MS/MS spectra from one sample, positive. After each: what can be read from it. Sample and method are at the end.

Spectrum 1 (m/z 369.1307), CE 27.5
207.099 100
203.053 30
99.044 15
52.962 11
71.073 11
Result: Composition C19H22NaO6+; not identified further. Estimated probability 0.91.
Fragment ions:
  99.044: C5H7O2+
  203.053: C6H12NaO6+
  207.099: C10H16NaO3+

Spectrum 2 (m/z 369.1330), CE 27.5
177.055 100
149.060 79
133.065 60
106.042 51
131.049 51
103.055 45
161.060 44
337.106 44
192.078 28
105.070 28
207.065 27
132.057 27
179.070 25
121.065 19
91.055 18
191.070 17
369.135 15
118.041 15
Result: Composition C21H21O6+; not identified further. Estimated probability 0.98.
Fragment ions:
  91.055: C7H7+
  103.055: C8H7+
  105.070: C8H9+
  106.042: C7H6O+•
  118.041: C8H6O+•
  121.065: C8H9O+
  131.049: C9H7O+
  132.057: C9H8O+•
  133.065: C9H9O+
  149.060: C9H9O2+
  161.060: C10H9O2+
  177.055: C10H9O3+
  179.070: C10H11O3+
  191.070: C11H11O3+
  192.078: C11H12O3+•
  207.065: C11H11O4+
  369.135: precursor

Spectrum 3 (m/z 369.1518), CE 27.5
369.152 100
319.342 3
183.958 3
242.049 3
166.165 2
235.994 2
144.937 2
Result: Not annotated.

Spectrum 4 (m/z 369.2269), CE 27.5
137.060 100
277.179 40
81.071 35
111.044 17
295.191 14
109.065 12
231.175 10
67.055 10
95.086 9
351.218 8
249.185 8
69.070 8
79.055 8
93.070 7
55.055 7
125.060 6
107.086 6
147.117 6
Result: Composition C20H33O6+; not identified further. Estimated probability 0.92.
Fragment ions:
  55.055: C4H7+
  67.055: C5H7+
  69.070: C5H9+
  79.055: C6H7+
  81.071: C6H9+
  93.070: C7H9+
  95.086: C7H11+
  107.086: C8H11+
  109.065: C7H9O+
  111.044: C6H7O2+
  125.060: C7H9O2+
  137.060: C8H9O2+
  147.117: C11H15+
  231.175: C16H23O+
  249.185: C16H25O2+
  277.179: C17H25O3+
  295.191: C17H27O4+
  351.218: C20H31O5+

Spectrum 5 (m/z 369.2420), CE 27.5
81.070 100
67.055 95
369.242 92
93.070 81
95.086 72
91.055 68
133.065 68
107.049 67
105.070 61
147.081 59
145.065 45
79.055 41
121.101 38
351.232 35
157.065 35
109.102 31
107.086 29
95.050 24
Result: Composition C24H33O3+; not identified further. Estimated probability 1.00.
Fragment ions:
  67.055: C5H7+
  79.055: C6H7+
  81.070: C6H9+
  91.055: C7H7+
  93.070: C7H9+
  95.050: C6H7O+
  95.086: C7H11+
  105.070: C8H9+
  107.049: C7H7O+
  107.086: C8H11+
  109.102: C8H13+
  121.101: C9H13+
  133.065: C9H9O+
  145.065: C10H9O+
  147.081: C10H11O+
  157.065: C11H9O+
  351.232: C24H31O2+
  369.242: precursor

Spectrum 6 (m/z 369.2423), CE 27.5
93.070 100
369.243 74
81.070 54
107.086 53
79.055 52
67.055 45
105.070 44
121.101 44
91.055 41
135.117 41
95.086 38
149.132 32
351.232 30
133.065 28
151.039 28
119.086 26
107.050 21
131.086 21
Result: Composition C24H33O3+; not identified further. Estimated probability 1.00.
Fragment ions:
  67.055: C5H7+
  79.055: C6H7+
  81.070: C6H9+
  91.055: C7H7+
  93.070: C7H9+
  95.086: C7H11+
  105.070: C8H9+
  107.050: C7H7O+
  107.086: C8H11+
  119.086: C9H11+
  121.101: C9H13+
  131.086: C10H11+
  133.065: C9H9O+
  135.117: C10H15+
  149.132: C11H17+
  151.039: C8H7O3+
  351.232: C24H31O2+
  369.243: precursor

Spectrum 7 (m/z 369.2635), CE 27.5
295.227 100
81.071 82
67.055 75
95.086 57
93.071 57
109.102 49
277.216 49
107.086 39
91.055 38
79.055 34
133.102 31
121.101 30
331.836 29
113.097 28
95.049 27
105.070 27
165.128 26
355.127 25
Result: Composition C21H37O5+; not identified further. Estimated probability 0.99.
Fragment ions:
  67.055: C5H7+
  79.055: C6H7+
  81.071: C6H9+
  91.055: C7H7+
  93.071: C7H9+
  95.049: C6H7O+
  95.086: C7H11+
  105.070: C8H9+
  107.086: C8H11+
  109.102: C8H13+
  113.097: C7H13O+
  121.101: C9H13+
  133.102: C10H13+
  165.128: C11H17O+
  277.216: C18H29O2+
  295.227: C18H31O3+

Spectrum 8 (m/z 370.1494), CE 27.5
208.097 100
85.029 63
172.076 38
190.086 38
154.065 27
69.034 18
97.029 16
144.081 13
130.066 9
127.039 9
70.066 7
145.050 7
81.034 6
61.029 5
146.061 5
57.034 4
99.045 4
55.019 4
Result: Ion C17H24NO8+, likely [M+H]+ of C17H23NO8; structure open. Estimated probability 0.94.
Fragment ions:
  61.029: C2H5O2+
  69.034: C4H5O+
  70.066: C4H8N+
  81.034: C5H5O+
  85.029: C4H5O2+
  97.029: C5H5O2+
  127.039: C6H7O3+
  130.066: C9H8N+
  144.081: C10H10N+
  145.050: C6H9O4+
  146.061: C9H8NO+
  154.065: C11H8N+
  172.076: C11H10NO+
  190.086: C11H12NO2+
  208.097: C11H14NO3+

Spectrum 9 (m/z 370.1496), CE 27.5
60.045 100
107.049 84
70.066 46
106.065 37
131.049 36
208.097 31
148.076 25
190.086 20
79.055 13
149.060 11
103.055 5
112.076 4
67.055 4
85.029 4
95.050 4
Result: Ion C17H24NO8+, likely [M+H]+ of C17H23NO8; structure open. Estimated probability 0.99.
Fragment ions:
  60.045: C2H6NO+
  67.055: C5H7+
  70.066: C4H8N+
  79.055: C6H7+
  103.055: C8H7+
  106.065: C7H8N+
  107.049: C7H7O+
  112.076: C6H10NO+
  131.049: C9H7O+
  148.076: C9H10NO+
  149.060: C9H9O2+
  190.086: C11H12NO2+
  208.097: C11H14NO3+
Possible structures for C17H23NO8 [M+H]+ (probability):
  0.24 CC(=O)NC(CC(=O)OC1OC(CO)C(O)C(O)C1O)c1ccccc1 (in silico)
  0.76 something else

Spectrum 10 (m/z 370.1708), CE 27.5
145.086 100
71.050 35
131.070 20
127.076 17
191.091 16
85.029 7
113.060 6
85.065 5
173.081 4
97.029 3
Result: Ion C14H28NO10+, likely [M+NH4]+ of C14H24O10; structure open. Estimated probability 0.99.
Fragment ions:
  71.050: C4H7O+
  85.029: C4H5O2+
  85.065: C5H9O+
  113.060: C6H9O2+
  127.076: C7H11O2+
  131.070: C6H11O3+
  145.086: C7H13O3+
  191.091: C8H15O5+

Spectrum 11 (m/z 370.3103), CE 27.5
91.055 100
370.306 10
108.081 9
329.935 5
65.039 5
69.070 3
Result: Composition C25H40NO+; not identified further. Estimated probability 1.00.
Fragment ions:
  65.039: C5H5+
  91.055: C7H7+
  108.081: C7H10N+

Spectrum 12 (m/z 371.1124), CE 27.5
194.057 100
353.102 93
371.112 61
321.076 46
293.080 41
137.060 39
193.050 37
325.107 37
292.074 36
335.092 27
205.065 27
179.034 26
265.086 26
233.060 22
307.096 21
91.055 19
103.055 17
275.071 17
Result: Composition C20H19O7+; not identified further. Estimated probability 1.00.
Fragment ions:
  91.055: C7H7+
  103.055: C8H7+
  137.060: C8H9O2+
  179.034: C9H7O4+
  193.050: C10H9O4+
  194.057: C10H10O4+•
  205.065: C15H9O+
  233.060: C16H9O2+
  265.086: C17H13O3+
  275.071: C18H11O3+
  292.074: C18H12O4+•
  307.096: C19H15O4+
  321.076: C19H13O5+
  325.107: C19H17O5+
  335.092: C20H15O5+
  353.102: C20H17O6+
  371.112: precursor

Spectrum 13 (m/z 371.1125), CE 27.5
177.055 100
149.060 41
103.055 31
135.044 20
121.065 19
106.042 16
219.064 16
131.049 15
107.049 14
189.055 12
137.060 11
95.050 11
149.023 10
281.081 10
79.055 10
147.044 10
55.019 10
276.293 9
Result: Ion C20H19O7+, likely [M+H]+ of C20H18O7; structure open. Estimated probability 0.80.
Fragment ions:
  55.019: C3H3O+
  79.055: C6H7+
  95.050: C6H7O+
  103.055: C8H7+
  106.042: C7H6O+•
  107.049: C7H7O+
  121.065: C8H9O+
  131.049: C9H7O+
  135.044: C8H7O2+
  137.060: C8H9O2+
  147.044: C9H7O2+
  149.023: C8H5O3+
  149.060: C9H9O2+
  177.055: C10H9O3+
  189.055: C11H9O3+
  281.081: C17H13O4+

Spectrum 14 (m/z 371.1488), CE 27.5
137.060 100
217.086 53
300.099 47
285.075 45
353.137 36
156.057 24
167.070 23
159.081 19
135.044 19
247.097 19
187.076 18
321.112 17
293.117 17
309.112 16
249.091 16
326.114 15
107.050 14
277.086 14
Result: Composition C21H23O6+; not identified further. Estimated probability 0.99.
Fragment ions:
  107.050: C7H7O+
  135.044: C8H7O2+
  137.060: C8H9O2+
  156.057: C11H8O+•
  159.081: C11H11O+
  167.070: C9H11O3+
  187.076: C12H11O2+
  217.086: C13H13O3+
  247.097: C14H15O4+
  249.091: C17H13O2+
  277.086: C18H13O3+
  285.075: C16H13O5+
  293.117: C19H17O3+
  300.099: C17H16O5+•
  309.112: C19H17O4+
  321.112: C20H17O4+
  326.114: C19H18O5+•

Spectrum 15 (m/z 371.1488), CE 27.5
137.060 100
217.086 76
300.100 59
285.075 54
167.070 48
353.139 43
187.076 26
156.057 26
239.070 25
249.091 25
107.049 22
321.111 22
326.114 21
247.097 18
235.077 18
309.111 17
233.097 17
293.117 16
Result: Composition C21H23O6+; not identified further. Estimated probability 0.99.
Fragment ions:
  107.049: C7H7O+
  137.060: C8H9O2+
  156.057: C11H8O+•
  167.070: C9H11O3+
  187.076: C12H11O2+
  217.086: C13H13O3+
  233.097: C17H13O+
  239.070: C15H11O3+
  247.097: C14H15O4+
  249.091: C17H13O2+
  285.075: C16H13O5+
  293.117: C19H17O3+
  300.100: C17H16O5+•
  321.111: C20H17O4+
  326.114: C19H18O5+•
  353.139: C21H21O5+

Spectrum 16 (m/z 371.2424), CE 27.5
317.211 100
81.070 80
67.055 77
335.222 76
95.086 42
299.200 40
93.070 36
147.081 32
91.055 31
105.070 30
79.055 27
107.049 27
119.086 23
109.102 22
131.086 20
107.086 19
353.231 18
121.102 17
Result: Ion C20H35O6+, likely [M+H]+ of C20H34O6; structure open. Estimated probability 0.93.
Fragment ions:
  67.055: C5H7+
  79.055: C6H7+
  81.070: C6H9+
  91.055: C7H7+
  93.070: C7H9+
  95.086: C7H11+
  105.070: C8H9+
  107.049: C7H7O+
  107.086: C8H11+
  109.102: C8H13+
  119.086: C9H11+
  121.102: C9H13+
  131.086: C10H11+
  147.081: C10H11O+
  317.211: C20H29O3+
  335.222: C20H31O4+

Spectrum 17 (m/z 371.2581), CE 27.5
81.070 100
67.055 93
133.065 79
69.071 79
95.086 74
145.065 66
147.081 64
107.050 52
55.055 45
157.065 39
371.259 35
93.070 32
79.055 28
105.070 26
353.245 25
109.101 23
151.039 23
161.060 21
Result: Composition C24H35O3+; not identified further. Estimated probability 1.00.
Fragment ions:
  55.055: C4H7+
  67.055: C5H7+
  69.071: C5H9+
  79.055: C6H7+
  81.070: C6H9+
  93.070: C7H9+
  95.086: C7H11+
  105.070: C8H9+
  107.050: C7H7O+
  109.101: C8H13+
  133.065: C9H9O+
  145.065: C10H9O+
  147.081: C10H11O+
  151.039: C8H7O3+
  157.065: C11H9O+
  161.060: C10H9O2+
  371.259: precursor

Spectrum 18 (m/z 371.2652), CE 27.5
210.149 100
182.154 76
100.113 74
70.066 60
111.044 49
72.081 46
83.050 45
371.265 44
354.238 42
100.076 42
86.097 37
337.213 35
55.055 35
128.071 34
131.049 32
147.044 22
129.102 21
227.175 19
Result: Ion C18H35N4O4+, likely [M+H]+ of C18H34N4O4; structure open. Estimated probability 0.85.
Fragment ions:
  55.055: C4H7+
  70.066: C4H8N+
  72.081: C4H10N+
  83.050: C5H7O+
  86.097: C5H12N+
  100.076: C5H10NO+
  100.113: C6H14N+
  111.044: C6H7O2+
  128.071: C6H10NO2+
  129.102: C6H13N2O+
  131.049: C9H7O+
  147.044: C9H7O2+
  182.154: C11H20NO+
  210.149: C12H20NO2+
  227.175: C12H23N2O2+
  354.238: C18H32N3O4+
  371.265: precursor
Possible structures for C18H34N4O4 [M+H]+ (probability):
  0.50 N'-[6-[(6-amino-6-oxohexanoyl)amino]hexyl]hexanediamide, NC(=O)CCCCC(=O)NCCCCCCNC(=O)CCCCC(N)=O
  0.50 something else

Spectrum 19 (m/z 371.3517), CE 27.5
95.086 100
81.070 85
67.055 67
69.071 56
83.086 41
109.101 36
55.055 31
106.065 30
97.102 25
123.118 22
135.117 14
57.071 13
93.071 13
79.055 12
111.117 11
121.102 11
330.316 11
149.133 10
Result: Composition C23H47O3+; not identified further. Estimated probability 0.92.
Fragment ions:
  55.055: C4H7+
  57.071: C4H9+
  67.055: C5H7+
  69.071: C5H9+
  79.055: C6H7+
  81.070: C6H9+
  83.086: C6H11+
  93.071: C7H9+
  95.086: C7H11+
  97.102: C7H13+
  109.101: C8H13+
  111.117: C8H15+
  121.102: C9H13+
  123.118: C9H15+
  135.117: C10H15+
  149.133: C11H17+

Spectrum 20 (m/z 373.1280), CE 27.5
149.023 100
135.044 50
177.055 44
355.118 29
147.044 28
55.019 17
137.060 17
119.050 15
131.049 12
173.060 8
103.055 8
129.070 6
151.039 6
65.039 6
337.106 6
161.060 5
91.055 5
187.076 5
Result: Composition C20H21O7+; not identified further. Likely class: Furanoid lignans. Estimated probability 0.96.
Fragment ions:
  55.019: C3H3O+
  65.039: C5H5+
  91.055: C7H7+
  103.055: C8H7+
  119.050: C8H7O+
  129.070: C10H9+
  131.049: C9H7O+
  135.044: C8H7O2+
  137.060: C8H9O2+
  147.044: C9H7O2+
  149.023: C8H5O3+
  151.039: C8H7O3+
  161.060: C10H9O2+
  173.060: C11H9O2+
  177.055: C10H9O3+
  187.076: C12H11O2+
  355.118: C20H19O6+

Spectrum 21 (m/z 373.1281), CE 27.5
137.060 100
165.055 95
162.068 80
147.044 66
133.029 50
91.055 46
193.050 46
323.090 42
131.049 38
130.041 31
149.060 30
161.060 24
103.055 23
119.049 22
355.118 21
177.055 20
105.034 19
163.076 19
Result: Level 3: related to the [M+H]+ ion of Cleomiscosin A, COc1cc(C2Oc3c(OC)cc4ccc(=O)oc4c3OC2CO)ccc1O, with +H2 -O (-13.9793 Da). Formula C20H20O7, [M+H]+. The scaffold is a hypothesis.
Fragment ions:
  91.055: C7H7+
  103.055: C8H7+
  119.049: C8H7O+
  130.041: C9H6O+•
  131.049: C9H7O+
  133.029: C8H5O2+
  137.060: C8H9O2+
  147.044: C9H7O2+
  149.060: C9H9O2+
  161.060: C10H9O2+
  162.068: C10H10O2+•
  163.076: C10H11O2+
  165.055: C9H9O3+
  193.050: C10H9O4+
  355.118: C20H19O6+

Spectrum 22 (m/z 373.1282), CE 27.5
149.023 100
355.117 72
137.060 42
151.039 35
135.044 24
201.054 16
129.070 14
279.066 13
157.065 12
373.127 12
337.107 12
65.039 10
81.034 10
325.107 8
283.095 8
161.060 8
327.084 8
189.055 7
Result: Composition C20H21O7+; not identified further. Estimated probability 0.99.
Fragment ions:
  65.039: C5H5+
  81.034: C5H5O+
  129.070: C10H9+
  135.044: C8H7O2+
  137.060: C8H9O2+
  149.023: C8H5O3+
  151.039: C8H7O3+
  157.065: C11H9O+
  161.060: C10H9O2+
  189.055: C11H9O3+
  201.054: C12H9O3+
  279.066: C17H11O4+
  325.107: C19H17O5+
  337.107: C20H17O5+
  355.117: C20H19O6+
  373.127: precursor

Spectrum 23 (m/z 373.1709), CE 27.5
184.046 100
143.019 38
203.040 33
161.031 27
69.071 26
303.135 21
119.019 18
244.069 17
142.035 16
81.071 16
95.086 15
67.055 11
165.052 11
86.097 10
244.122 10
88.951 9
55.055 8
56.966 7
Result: Unassigned.

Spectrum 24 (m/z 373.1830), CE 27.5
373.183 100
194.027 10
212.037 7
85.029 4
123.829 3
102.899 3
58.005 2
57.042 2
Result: No annotation.

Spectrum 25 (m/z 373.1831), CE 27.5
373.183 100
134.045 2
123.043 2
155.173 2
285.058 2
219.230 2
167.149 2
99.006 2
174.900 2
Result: No confident match or formula.

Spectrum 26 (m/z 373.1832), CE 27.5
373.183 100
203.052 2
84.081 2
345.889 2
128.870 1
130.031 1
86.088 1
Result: Unknown.

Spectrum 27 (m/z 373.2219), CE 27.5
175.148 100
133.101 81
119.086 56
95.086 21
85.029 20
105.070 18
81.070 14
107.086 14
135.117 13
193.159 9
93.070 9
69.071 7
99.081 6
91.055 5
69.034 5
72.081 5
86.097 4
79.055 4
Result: Level 3: related to the [M+H]+ ion of Linarionoside B, CC1=C(CCC(C)OC2OC(CO)C(O)C(O)C2O)C(C)(C)CC(O)C1, with -H2 (-2.0157 Da). Ion C19H33O7+, neutral C19H32O7. The link is tentative.
Fragment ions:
  69.034: C4H5O+
  79.055: C6H7+
  81.070: C6H9+
  85.029: C4H5O2+
  91.055: C7H7+
  93.070: C7H9+
  95.086: C7H11+
  99.081: C6H11O+
  105.070: C8H9+
  107.086: C8H11+
  119.086: C9H11+
  133.101: C10H13+
  135.117: C10H15+
  175.148: C13H19+
  193.159: C13H21O+

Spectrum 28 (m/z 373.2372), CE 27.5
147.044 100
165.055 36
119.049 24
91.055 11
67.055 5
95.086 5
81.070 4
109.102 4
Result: Composition C23H33O4+; not identified further. Estimated probability 0.90.
Fragment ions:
  67.055: C5H7+
  81.070: C6H9+
  91.055: C7H7+
  95.086: C7H11+
  119.049: C8H7O+
  147.044: C9H7O2+
  165.055: C9H9O3+

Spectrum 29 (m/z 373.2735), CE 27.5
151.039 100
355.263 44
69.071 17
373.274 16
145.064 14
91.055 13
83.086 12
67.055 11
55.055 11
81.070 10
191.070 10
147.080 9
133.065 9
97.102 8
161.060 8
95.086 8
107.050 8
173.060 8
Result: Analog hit: Ginkgolic acid ii | CCCCCCC=CCCCCCCCCCc1cccc(O)c1C(=O)O | [M+H]+ | delta -2.0157 | -H2. Ion C24H37O3+, neutral C24H36O3. Most simply two fewer hydrogens (one more ring or double bond), position undetermined. Treat the relationship as a lead only.
Fragment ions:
  55.055: C4H7+
  67.055: C5H7+
  69.071: C5H9+
  81.070: C6H9+
  83.086: C6H11+
  91.055: C7H7+
  95.086: C7H11+
  97.102: C7H13+
  107.050: C7H7O+
  133.065: C9H9O+
  145.064: C10H9O+
  147.080: C10H11O+
  151.039: C8H7O3+
  161.060: C10H9O2+
  173.060: C11H9O2+
  191.070: C11H11O3+
  355.263: C24H35O2+
  373.274: precursor

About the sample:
Study organism: Ginkgo biloba
Instrument: Q Exactive
Title: Reference metabolome of Ginkgo biloba, several tissues, redundant spectra removed
